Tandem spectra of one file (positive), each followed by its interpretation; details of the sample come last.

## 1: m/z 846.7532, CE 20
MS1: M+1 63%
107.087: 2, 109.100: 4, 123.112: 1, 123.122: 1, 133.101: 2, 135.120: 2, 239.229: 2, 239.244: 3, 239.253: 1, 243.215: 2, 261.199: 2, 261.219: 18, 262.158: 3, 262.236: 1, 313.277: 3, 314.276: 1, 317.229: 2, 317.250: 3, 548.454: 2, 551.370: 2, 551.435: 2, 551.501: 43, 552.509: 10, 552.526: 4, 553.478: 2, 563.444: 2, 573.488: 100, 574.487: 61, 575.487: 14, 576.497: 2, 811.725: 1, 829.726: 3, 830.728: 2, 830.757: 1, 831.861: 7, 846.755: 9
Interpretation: Ion formula C53H100NO6+; adduct and structure open. Likely class: Glycerolipids. tR 8.2 min.
Peak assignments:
  551.501 = C35H67O4+
  573.488 = C37H65O4+
  574.487 = C36H64NO4+
  846.755 = C53H100NO6+ (precursor)

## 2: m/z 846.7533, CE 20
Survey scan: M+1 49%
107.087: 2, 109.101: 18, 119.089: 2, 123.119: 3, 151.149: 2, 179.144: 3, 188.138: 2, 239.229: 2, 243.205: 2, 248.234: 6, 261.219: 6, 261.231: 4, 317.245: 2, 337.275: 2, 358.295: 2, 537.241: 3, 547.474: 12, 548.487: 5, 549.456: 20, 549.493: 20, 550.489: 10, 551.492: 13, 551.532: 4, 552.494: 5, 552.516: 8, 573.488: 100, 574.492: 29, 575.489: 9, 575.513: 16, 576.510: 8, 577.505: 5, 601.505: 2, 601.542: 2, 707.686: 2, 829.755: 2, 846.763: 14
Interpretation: Ion C53H100NO6+, likely [M+NH4]+ of C53H96O6; structure open. Likely class: Glycerolipids. tR 8.1 min.
Peak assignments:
  109.101 = C8H13+
  547.474 = C35H63O4+
  548.487 = C31H66NO6+
  573.488 = C37H65O4+
  846.763 = C53H100NO6+ (precursor)

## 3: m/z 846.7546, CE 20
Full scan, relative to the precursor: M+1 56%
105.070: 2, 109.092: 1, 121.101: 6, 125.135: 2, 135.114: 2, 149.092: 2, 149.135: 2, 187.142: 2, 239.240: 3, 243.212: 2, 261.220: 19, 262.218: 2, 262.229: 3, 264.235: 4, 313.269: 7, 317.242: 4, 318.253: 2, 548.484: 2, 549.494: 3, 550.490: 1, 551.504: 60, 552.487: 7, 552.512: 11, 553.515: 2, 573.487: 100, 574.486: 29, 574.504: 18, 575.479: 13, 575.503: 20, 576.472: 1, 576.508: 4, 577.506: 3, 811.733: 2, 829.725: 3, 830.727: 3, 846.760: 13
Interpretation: Ion formula C53H100NO6+; adduct and structure open. Likely class: Glycerolipids. tR 8.1 min.
Peak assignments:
  121.101 = C9H13+
  261.220 = C18H29O+
  551.504 = C35H67O4+
  573.487 = C37H65O4+
  574.486 = C36H64NO4+
  574.504 = C33H68NO6+
  575.503 = C37H67O4+
  846.760 = C53H100NO6+ (precursor)

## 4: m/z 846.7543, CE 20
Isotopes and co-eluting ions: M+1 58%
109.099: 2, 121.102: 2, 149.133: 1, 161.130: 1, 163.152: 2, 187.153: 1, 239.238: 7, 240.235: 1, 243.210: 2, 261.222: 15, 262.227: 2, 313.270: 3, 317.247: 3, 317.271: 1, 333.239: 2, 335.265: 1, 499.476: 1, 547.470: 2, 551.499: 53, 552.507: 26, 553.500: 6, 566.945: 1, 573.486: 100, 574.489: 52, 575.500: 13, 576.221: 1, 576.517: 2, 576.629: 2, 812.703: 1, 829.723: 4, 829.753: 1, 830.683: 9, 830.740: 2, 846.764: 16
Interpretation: Level 3: TG 50:3 | C53H96O6 | [M+NH4]+. tR 8.2 min.
Peak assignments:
  239.238 = C16H31O+
  261.222 = C18H29O+
  573.486 = C37H65O4+
  575.500 = C37H67O4+
  846.764 = C53H100NO6+ (precursor)

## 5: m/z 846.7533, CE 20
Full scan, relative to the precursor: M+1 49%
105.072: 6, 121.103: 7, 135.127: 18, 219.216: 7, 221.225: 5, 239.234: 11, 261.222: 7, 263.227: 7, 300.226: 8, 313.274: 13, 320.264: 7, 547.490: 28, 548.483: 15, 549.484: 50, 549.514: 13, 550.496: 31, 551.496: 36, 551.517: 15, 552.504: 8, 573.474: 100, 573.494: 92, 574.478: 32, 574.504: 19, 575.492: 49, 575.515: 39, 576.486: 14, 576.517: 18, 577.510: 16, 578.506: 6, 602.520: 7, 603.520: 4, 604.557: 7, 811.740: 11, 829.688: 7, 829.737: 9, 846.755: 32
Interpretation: Ion formula C53H100NO6+; adduct and structure open. Likely class: Glycerolipids. tR 8.1 min.
Peak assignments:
  221.225 = C16H29+
  261.222 = C18H29O+
  313.274 = C19H37O3+
  547.490 = C32H67O6+
  548.483 = C35H64O4+•
  573.474 = C36H63NO4+•
  574.504 = C33H68NO6+
  575.492 = C36H65NO4+•
  577.510 = C36H67NO4+•
  811.740 = C53H97NO4+•
  846.755 = C53H100NO6+ (precursor)

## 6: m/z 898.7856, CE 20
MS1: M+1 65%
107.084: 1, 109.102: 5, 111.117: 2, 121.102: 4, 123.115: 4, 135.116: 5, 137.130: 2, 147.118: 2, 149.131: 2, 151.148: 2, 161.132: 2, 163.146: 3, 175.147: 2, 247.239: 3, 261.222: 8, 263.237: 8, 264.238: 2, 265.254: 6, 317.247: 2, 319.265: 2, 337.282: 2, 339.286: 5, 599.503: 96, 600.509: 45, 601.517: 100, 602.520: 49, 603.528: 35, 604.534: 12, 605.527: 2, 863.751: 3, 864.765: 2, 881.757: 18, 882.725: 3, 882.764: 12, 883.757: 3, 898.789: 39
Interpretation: Level 3: TG 54:5 | C57H100O6 | [M+NH4]+. Only the total of carbons and double bonds is known. tR 8.2 min.
Peak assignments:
  109.102 = C8H13+
  121.102 = C9H13+
  135.116 = C10H15+
  261.222 = C18H29O+
  263.237 = C18H31O+
  265.254 = C18H33O+
  599.503 = C39H67O4+
  601.517 = C39H69O4+
  881.757 = C57H101O6+
  882.764 = C57H102O6+•
  898.789 = C57H104NO6+ (precursor)

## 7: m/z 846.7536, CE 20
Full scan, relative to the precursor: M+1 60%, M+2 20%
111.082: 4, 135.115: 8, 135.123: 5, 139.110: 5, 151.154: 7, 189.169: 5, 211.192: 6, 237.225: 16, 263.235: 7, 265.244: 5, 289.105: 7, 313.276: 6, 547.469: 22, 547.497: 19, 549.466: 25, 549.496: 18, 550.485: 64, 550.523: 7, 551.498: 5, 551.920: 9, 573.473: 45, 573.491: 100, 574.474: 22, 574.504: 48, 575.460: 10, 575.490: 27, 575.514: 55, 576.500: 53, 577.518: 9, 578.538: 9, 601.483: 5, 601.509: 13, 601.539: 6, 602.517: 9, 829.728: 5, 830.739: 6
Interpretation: Ion formula C53H100NO6+; adduct and structure open. Likely class: Glycerolipids. tR 8.1 min.
Peak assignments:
  111.082 = C7H11O+
  263.235 = C18H31O+
  547.469 = C35H63O4+
  550.485 = C34H64NO4+
  550.523 = C35H68NO3+
  573.473 = C36H63NO4+•
  573.491 = C37H65O4+
  574.504 = C33H68NO6+
  575.490 = C36H65NO4+•
  576.500 = C36H66NO4+
  601.509 = C38H67NO4+•
  601.539 = C36H73O6+
  602.517 = C38H68NO4+
  829.728 = C53H97O6+

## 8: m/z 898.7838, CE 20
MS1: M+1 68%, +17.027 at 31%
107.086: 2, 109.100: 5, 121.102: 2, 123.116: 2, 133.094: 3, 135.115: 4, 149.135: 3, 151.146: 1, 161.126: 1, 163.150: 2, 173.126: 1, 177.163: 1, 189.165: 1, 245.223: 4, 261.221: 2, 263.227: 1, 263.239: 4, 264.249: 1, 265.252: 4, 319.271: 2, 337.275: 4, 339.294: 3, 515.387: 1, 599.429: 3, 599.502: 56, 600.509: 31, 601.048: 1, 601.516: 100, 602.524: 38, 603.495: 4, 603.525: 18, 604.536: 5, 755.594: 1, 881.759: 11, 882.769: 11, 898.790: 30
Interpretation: triacylglycerol; TG 54:5; C57H100O6; [M+NH4]+. Only the total of carbons and double bonds is known. tR 8.2 min.
Peak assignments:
  109.100 = C8H13+
  265.252 = C18H33O+
  599.502 = C39H67O4+
  600.509 = C39H68O4+•
  601.516 = C39H69O4+
  602.524 = C39H70O4+•
  603.495 = C38H67O5+
  881.759 = C57H101O6+
  882.769 = C57H102O6+•
  898.790 = C57H104NO6+ (precursor)

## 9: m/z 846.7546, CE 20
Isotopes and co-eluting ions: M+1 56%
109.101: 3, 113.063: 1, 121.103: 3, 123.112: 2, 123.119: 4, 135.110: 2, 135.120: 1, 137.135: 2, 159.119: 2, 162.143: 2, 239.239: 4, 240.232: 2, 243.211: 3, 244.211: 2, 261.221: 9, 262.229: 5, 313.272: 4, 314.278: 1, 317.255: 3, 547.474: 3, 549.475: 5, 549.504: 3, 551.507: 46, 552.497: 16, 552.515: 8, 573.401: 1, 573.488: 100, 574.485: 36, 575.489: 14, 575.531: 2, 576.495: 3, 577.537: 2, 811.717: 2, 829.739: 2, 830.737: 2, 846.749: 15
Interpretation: Ion formula C53H100NO6+; adduct and structure open. Likely class: Glycerolipids. tR 8.2 min.
Peak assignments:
  261.221 = C18H29O+
  552.497 = C34H66NO4+
  573.488 = C37H65O4+
  574.485 = C36H64NO4+
  846.749 = C53H100NO6+ (precursor)

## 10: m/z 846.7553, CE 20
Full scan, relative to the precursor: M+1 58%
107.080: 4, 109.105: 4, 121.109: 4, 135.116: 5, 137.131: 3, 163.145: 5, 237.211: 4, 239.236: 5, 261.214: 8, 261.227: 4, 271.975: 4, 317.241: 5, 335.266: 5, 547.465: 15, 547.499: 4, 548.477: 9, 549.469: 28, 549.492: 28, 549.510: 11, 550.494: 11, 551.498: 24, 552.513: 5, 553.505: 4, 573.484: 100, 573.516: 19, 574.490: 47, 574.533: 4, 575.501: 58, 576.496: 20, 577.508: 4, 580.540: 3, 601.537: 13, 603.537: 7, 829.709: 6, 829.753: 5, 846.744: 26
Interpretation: Ion formula C53H100NO6+; adduct and structure open. Likely class: Glycerolipids. tR 8.1 min.
Peak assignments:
  135.116 = C10H15+
  239.236 = C16H31O+
  573.484 = C37H65O4+
  575.501 = C37H67O4+
  576.496 = C36H66NO4+
  601.537 = C36H73O6+
  603.537 = C39H71O4+

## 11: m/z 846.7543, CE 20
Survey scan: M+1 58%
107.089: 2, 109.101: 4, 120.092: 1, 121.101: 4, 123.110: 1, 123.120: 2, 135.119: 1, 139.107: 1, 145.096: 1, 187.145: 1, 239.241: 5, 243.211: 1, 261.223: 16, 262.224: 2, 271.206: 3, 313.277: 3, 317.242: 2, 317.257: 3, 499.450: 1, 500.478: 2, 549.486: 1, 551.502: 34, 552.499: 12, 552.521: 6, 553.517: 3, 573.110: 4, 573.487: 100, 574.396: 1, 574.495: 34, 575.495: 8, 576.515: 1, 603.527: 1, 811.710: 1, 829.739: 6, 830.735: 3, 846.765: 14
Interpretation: [M+NH4]+ of TG 50:3, C53H96O6 (rule-based lipid annotation). Sum composition; the individual chains are not resolved. tR 8.2 min.
Peak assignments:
  121.101 = C9H13+
  261.223 = C18H29O+
  551.502 = C35H67O4+
  552.499 = C34H66NO4+
  573.487 = C37H65O4+
  574.495 = C37H66O4+•

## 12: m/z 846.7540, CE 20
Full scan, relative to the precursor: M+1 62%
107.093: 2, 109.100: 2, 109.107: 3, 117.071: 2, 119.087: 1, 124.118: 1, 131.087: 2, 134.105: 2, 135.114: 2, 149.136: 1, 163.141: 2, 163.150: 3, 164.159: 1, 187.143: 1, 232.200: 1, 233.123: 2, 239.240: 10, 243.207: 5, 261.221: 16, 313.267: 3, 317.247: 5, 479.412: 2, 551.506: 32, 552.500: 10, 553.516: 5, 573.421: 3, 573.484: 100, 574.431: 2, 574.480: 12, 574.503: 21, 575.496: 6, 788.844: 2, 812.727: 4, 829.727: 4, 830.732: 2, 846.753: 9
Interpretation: Ion formula C53H100NO6+; adduct and structure open. Likely class: Glycerolipids. tR 8.2 min.
Peak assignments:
  261.221 = C18H29O+
  317.247 = C21H33O2+
  551.506 = C35H67O4+
  552.500 = C34H66NO4+
  553.516 = C35H69O4+
  573.484 = C37H65O4+
  574.480 = C36H64NO4+
  574.503 = C33H68NO6+
  829.727 = C53H97O6+
  846.753 = C53H100NO6+ (precursor)

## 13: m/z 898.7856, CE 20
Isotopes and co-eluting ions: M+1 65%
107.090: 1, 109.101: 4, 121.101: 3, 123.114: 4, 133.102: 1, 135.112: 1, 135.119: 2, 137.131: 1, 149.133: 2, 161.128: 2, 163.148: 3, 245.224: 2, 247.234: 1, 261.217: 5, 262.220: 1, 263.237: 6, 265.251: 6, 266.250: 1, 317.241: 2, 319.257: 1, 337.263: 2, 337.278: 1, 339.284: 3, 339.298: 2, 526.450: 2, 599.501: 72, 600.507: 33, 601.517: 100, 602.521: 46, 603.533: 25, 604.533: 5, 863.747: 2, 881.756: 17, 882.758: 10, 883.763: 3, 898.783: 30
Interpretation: Level 3: TG 54:5 | C57H100O6 | [M+NH4]+. tR 8.2 min.
Peak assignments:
  109.101 = C8H13+
  263.237 = C18H31O+
  265.251 = C18H33O+
  599.501 = C39H67O4+
  601.517 = C39H69O4+
  603.533 = C39H71O4+
  604.533 = C38H70NO4+
  881.756 = C57H101O6+
  882.758 = C56H100NO6+
  898.783 = C57H104NO6+ (precursor)

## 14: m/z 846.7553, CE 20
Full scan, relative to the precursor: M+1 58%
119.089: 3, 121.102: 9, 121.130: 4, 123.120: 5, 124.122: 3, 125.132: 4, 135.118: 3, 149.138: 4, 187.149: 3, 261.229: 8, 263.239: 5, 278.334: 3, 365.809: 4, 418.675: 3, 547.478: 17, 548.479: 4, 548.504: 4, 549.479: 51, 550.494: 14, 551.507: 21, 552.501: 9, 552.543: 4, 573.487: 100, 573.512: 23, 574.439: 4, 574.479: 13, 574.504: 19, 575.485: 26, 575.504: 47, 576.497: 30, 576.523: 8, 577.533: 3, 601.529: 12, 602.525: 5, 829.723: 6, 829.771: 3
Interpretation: Ion formula C53H100NO6+; adduct and structure open. Likely class: Glycerolipids. tR 8.1 min.
Peak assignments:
  121.102 = C9H13+
  125.132 = C9H17+
  549.479 = C34H63NO4+•
  551.507 = C35H67O4+
  552.501 = C34H66NO4+
  573.487 = C37H65O4+
  574.504 = C33H68NO6+
  575.504 = C37H67O4+
  576.497 = C36H66NO4+
  576.523 = C33H70NO6+
  829.723 = C53H97O6+

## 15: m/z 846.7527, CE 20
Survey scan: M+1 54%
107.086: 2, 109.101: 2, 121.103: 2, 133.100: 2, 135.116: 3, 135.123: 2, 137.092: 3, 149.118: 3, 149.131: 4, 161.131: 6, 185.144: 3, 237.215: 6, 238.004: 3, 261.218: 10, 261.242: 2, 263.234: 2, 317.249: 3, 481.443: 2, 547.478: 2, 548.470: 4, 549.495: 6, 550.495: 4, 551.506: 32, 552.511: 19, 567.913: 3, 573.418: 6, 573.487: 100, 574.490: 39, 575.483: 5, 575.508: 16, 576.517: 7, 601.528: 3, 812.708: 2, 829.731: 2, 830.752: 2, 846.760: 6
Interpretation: Lipid: TG 50:3 (C53H96O6, [M+NH4]+). Sum composition; the individual chains are not resolved. tR 8.1 min.
Peak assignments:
  548.470 = C34H62NO4+
  551.506 = C35H67O4+
  573.487 = C37H65O4+
  576.517 = C33H70NO6+
  846.760 = C53H100NO6+ (precursor)

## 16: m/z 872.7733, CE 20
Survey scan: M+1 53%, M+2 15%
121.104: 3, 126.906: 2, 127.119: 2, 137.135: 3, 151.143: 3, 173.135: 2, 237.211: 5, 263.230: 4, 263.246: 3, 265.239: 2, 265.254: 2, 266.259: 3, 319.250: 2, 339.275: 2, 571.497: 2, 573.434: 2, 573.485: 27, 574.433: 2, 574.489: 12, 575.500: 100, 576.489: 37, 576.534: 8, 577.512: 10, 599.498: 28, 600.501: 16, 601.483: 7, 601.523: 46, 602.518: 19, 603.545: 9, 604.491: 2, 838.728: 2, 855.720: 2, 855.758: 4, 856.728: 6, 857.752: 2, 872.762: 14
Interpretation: [M+NH4]+ of TG 52:4, C55H98O6 (rule-based lipid annotation). tR 8.1 min.
Peak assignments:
  573.485 = C37H65O4+
  575.500 = C37H67O4+
  576.534 = C37H70NO3+
  600.501 = C38H66NO4+
  601.483 = C38H65O5+
  601.523 = C39H69O4+
  602.518 = C38H68NO4+
  872.762 = C55H102NO6+ (precursor)

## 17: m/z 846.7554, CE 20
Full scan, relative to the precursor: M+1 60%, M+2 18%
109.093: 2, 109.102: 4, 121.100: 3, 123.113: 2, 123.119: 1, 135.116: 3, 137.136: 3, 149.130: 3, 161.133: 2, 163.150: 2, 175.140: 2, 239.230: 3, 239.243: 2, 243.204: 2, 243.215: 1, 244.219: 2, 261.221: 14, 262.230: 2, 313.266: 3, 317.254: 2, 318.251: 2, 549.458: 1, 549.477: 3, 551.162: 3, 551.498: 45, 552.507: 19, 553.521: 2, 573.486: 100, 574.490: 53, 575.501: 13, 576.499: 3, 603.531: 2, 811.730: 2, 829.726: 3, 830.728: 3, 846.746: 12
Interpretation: triacylglycerol; TG 50:3; C53H96O6; [M+NH4]+. Sum composition; the individual chains are not resolved. tR 8.2 min.
Peak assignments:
  261.221 = C18H29O+
  573.486 = C37H65O4+
  575.501 = C37H67O4+
  846.746 = C53H100NO6+ (precursor)

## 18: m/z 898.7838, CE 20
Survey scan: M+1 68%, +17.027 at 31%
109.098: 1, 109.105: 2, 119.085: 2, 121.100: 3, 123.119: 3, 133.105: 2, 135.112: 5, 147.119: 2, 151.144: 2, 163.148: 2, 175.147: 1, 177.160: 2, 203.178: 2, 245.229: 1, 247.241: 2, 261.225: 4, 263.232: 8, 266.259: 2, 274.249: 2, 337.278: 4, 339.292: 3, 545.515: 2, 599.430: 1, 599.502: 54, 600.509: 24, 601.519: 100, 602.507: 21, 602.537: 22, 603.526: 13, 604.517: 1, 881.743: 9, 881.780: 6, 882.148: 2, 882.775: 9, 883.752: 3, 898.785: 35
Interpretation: Ion formula C57H104NO6+; adduct and structure open. Likely class: Glycerolipids. tR 8.2 min.
Peak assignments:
  599.502 = C39H67O4+
  600.509 = C39H68O4+•
  601.519 = C39H69O4+
  602.537 = C35H72NO6+
  898.785 = C57H104NO6+ (precursor)

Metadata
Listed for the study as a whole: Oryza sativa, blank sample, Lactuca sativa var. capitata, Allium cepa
Mass spectrometer: Waters Xevo G2 Q-Tof
Sample metadata: organism: Cucurbita maxima; tissue: fruit storage parenchyma(fruit flesh)
Study: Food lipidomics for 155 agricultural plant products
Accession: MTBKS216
